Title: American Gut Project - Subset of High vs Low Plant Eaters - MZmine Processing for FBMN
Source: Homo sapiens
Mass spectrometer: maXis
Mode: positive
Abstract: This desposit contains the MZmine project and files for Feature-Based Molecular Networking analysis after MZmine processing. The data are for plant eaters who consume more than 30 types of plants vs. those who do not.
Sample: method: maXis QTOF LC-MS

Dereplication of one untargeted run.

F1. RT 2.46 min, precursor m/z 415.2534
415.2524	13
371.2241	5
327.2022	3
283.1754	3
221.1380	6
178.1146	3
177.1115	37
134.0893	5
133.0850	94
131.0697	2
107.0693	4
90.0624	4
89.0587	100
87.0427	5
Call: [M+H]+ of Nonaethylene glycol (C18H38O10); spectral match. OCCOCCOCCOCCOCCOCCOCCOCCOCCO.
Peak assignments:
  m/z 415.2524 precursor
  m/z 371.2241 C16H35O9+
  m/z 221.1380 C10H21O5+ (piece *CCOCCOCCOCCOCCO)
  m/z 177.1115 C8H17O4+ (piece *CCOCCOCCOCCO)
  m/z 133.0850 C6H13O3+ (piece *CCOCCOCCO)
  m/z 131.0697 C6H11O3+
  m/z 107.0693 C4H11O3+ (piece *OCCOCCO)
  m/z 89.0587 C4H9O2+ (piece *CCOCCO)
  m/z 87.0427 C4H7O2+

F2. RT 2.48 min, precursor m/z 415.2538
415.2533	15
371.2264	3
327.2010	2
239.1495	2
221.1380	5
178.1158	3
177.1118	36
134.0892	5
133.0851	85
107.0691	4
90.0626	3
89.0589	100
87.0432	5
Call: Putatively Nonaethylene glycol (C18H38O10, [M+H]+): OCCOCCOCCOCCOCCOCCOCCOCCOCCO. Compound class: Organic oxygen compounds / Organooxygen compounds.
Peak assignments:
  m/z 415.2533 precursor
  m/z 371.2264 C16H35O9+
  m/z 327.2010 C14H31O8+ (piece *OCCOCCOCCOCCOCCOCCOCCO)
  m/z 221.1380 C10H21O5+ (piece *CCOCCOCCOCCOCCO)
  m/z 177.1118 C8H17O4+ (piece *CCOCCOCCOCCO)
  m/z 133.0851 C6H13O3+ (piece *CCOCCOCCO)
  m/z 107.0691 C4H11O3+ (piece *OCCOCCO)
  m/z 89.0589 C4H9O2+ (piece *CCOCCO)
  m/z 87.0432 C4H7O2+

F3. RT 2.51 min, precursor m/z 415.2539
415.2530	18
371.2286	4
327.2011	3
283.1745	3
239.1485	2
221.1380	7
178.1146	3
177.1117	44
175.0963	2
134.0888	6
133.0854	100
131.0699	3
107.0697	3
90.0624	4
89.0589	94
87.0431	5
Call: Nonaethylene glycol, C18H38O10, [M+H]+, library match (level 2). SMILES OCCOCCOCCOCCOCCOCCOCCOCCOCCO. Class: Organic oxygen compounds / Organooxygen compounds.
Peak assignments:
  m/z 415.2530 precursor
  m/z 327.2011 C14H31O8+ (piece *OCCOCCOCCOCCOCCOCCOCCO)
  m/z 283.1745 C12H27O7+ (piece *OCCOCCOCCOCCOCCOCCO)
  m/z 239.1485 C10H23O6+ (piece *OCCOCCOCCOCCOCCO)
  m/z 221.1380 C10H21O5+ (piece *CCOCCOCCOCCOCCO)
  m/z 177.1117 C8H17O4+ (piece *CCOCCOCCOCCO)
  m/z 175.0963 C8H15O4+
  m/z 133.0854 C6H13O3+ (piece *CCOCCOCCO)
  m/z 131.0699 C6H11O3+
  m/z 107.0697 C4H11O3+ (piece *OCCOCCO)
  m/z 89.0589 C4H9O2+ (piece *CCOCCO)
  m/z 87.0431 C4H7O2+

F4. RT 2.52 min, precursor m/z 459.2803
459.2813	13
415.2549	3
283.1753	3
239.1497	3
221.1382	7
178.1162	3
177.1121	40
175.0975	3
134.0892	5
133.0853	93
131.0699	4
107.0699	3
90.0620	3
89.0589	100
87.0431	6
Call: [M+H]+ of C20H42O11. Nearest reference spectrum decaethylene glycol, OCCOCCOCCOCCOCCOCCOCCOCCOCCOCCO; the fit is partial, so an isomer is as likely.
Peak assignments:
  m/z 459.2813 precursor
  m/z 221.1382 C10H21O5+
  m/z 177.1121 C8H17O4+
  m/z 133.0853 C6H13O3+
  m/z 131.0699 C6H11O3+
  m/z 107.0699 C4H11O3+
  m/z 89.0589 C4H9O2+
  m/z 87.0431 C4H7O2+

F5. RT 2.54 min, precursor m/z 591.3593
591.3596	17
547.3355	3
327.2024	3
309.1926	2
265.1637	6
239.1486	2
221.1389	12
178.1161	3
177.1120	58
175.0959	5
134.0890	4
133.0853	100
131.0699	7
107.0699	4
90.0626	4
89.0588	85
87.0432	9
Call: HO-PEG13-OH, C26H54O14, [M+H]+, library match (level 2). SMILES OCCOCCOCCOCCOCCOCCOCCOCCOCCOCCOCCOCCOCCO.
Peak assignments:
  m/z 591.3596 precursor
  m/z 265.1637 C12H25O6+ (piece *CCOCCOCCOCCOCCOCCO)
  m/z 177.1120 C8H17O4+ (piece *CCOCCOCCOCCO)
  m/z 175.0959 C8H15O4+
  m/z 133.0853 C6H13O3+ (piece *CCOCCOCCO)
  m/z 131.0699 C6H11O3+
  m/z 89.0588 C4H9O2+ (piece *CCOCCO)
  m/z 87.0432 C4H7O2+

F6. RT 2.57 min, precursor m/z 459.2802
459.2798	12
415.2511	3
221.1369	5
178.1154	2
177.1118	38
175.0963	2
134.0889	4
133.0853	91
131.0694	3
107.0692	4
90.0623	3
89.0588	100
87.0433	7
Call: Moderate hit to decaethylene glycol, OCCOCCOCCOCCOCCOCCOCCOCCOCCOCCO; C20H42O11 as [M+H]+. The formula is firmer than the structure.
Peak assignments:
  m/z 459.2798 precursor
  m/z 415.2511 C18H39O10+
  m/z 221.1369 C10H21O5+
  m/z 177.1118 C8H17O4+
  m/z 175.0963 C8H15O4+
  m/z 133.0853 C6H13O3+
  m/z 131.0694 C6H11O3+
  m/z 107.0692 C4H11O3+
  m/z 89.0588 C4H9O2+
  m/z 87.0433 C4H7O2+

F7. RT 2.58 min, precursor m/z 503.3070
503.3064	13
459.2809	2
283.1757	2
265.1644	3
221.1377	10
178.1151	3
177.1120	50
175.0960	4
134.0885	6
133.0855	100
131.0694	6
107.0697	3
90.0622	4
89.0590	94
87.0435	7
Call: C22H46O12, seen as [M+H]+. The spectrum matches undecaethylene glycol, OCCOCCOCCOCCOCCOCCOCCOCCOCCOCCOCCO (MSI level 2).
Peak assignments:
  m/z 503.3064 precursor
  m/z 265.1644 C12H25O6+ (piece *CCOCCOCCOCCOCCOCCO)
  m/z 221.1377 C10H21O5+ (piece *CCOCCOCCOCCOCCO)
  m/z 177.1120 C8H17O4+ (piece *CCOCCOCCOCCO)
  m/z 175.0960 C8H15O4+
  m/z 133.0855 C6H13O3+ (piece *CCOCCOCCO)
  m/z 131.0694 C6H11O3+
  m/z 107.0697 C4H11O3+ (piece *OCCOCCO)
  m/z 89.0590 C4H9O2+ (piece *CCOCCO)
  m/z 87.0435 C4H7O2+

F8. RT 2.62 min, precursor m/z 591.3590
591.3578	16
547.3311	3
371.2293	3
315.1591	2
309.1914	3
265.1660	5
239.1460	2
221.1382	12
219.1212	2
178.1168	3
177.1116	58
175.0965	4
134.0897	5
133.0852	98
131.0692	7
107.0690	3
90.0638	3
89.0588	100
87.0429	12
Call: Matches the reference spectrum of HO-PEG13-OH. Formula C26H54O14, ion [M+H]+, structure OCCOCCOCCOCCOCCOCCOCCOCCOCCOCCOCCOCCOCCO.
Peak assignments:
  m/z 591.3578 precursor
  m/z 315.1591 C19H23O4+
  m/z 221.1382 C10H21O5+ (piece *CCOCCOCCOCCOCCO)
  m/z 177.1116 C8H17O4+ (piece *CCOCCOCCOCCO)
  m/z 175.0965 C8H15O4+
  m/z 133.0852 C6H13O3+ (piece *CCOCCOCCO)
  m/z 131.0692 C6H11O3+
  m/z 89.0588 C4H9O2+ (piece *CCOCCO)
  m/z 87.0429 C4H7O2+

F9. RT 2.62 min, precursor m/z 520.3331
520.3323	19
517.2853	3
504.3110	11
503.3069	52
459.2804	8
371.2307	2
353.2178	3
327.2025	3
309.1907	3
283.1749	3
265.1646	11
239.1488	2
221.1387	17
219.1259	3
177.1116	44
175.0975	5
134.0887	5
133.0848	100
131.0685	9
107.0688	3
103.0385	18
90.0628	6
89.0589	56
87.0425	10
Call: [M+NH4]+ of C22H46O12: undecaethylene glycol, OCCOCCOCCOCCOCCOCCOCCOCCOCCOCCOCCO, or an isomer much like it.
Peak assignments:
  m/z 520.3323 precursor
  m/z 265.1646 C12H25O6+
  m/z 221.1387 C13H19NO2+•
  m/z 177.1116 C8H17O4+
  m/z 133.0848 C6H13O3+
  m/z 103.0385 C4H7O3+
  m/z 89.0589 C4H9O2+
Structure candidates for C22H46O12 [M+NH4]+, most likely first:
  undecaethylene glycol, OCCOCCOCCOCCOCCOCCOCCOCCOCCOCCOCCO (0.46)
  not listed (0.54)

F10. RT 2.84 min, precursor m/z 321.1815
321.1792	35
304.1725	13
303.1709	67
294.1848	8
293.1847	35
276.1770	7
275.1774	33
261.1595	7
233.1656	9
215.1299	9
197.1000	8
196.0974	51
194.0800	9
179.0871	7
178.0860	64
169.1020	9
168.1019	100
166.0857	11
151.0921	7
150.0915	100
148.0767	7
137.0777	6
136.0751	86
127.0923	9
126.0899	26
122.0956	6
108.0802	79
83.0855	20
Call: Ion C17H25N2O4+, likely [M+H]+ of C17H24N2O4; structure open.
Peak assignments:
  m/z 321.1792 precursor
  m/z 293.1847 C16H25N2O3+
  m/z 261.1595 C15H21N2O2+
  m/z 194.0800 C10H12NO3+
  m/z 178.0860 C10H12NO2+
  m/z 168.1019 C9H14NO2+
  m/z 166.0857 C9H12NO2+
  m/z 150.0915 C9H12NO+
  m/z 136.0751 C8H10NO+
  m/z 126.0899 C7H12NO+
  m/z 122.0956 C8H12N+
  m/z 108.0802 C7H10N+
  m/z 83.0855 C6H11+

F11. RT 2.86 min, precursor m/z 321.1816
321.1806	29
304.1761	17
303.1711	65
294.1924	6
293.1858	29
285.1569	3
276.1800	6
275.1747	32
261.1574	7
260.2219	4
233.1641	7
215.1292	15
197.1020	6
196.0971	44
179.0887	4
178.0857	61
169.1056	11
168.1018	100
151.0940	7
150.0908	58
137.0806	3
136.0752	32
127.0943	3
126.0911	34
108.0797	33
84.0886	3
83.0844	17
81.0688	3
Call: Ion C17H25N2O4+, likely [M+H]+ of C17H24N2O4; structure open.
Peak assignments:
  m/z 321.1806 precursor
  m/z 293.1858 C16H25N2O3+
  m/z 275.1747 C16H23N2O2+
  m/z 261.1574 C15H21N2O2+
  m/z 233.1641 C14H21N2O+
  m/z 215.1292 C14H17NO+•
  m/z 178.0857 C10H12NO2+
  m/z 168.1018 C9H14NO2+
  m/z 150.0908 C9H12NO+
  m/z 136.0752 C8H10NO+
  m/z 126.0911 C7H12NO+
  m/z 108.0797 C7H10N+
  m/z 83.0844 C6H11+

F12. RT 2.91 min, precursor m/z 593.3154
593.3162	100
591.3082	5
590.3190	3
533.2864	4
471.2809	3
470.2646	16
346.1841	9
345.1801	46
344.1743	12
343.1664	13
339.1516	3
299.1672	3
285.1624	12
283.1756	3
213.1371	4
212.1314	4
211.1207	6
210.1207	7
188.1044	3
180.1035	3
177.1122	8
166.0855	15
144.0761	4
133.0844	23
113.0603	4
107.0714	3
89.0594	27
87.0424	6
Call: Unknown.
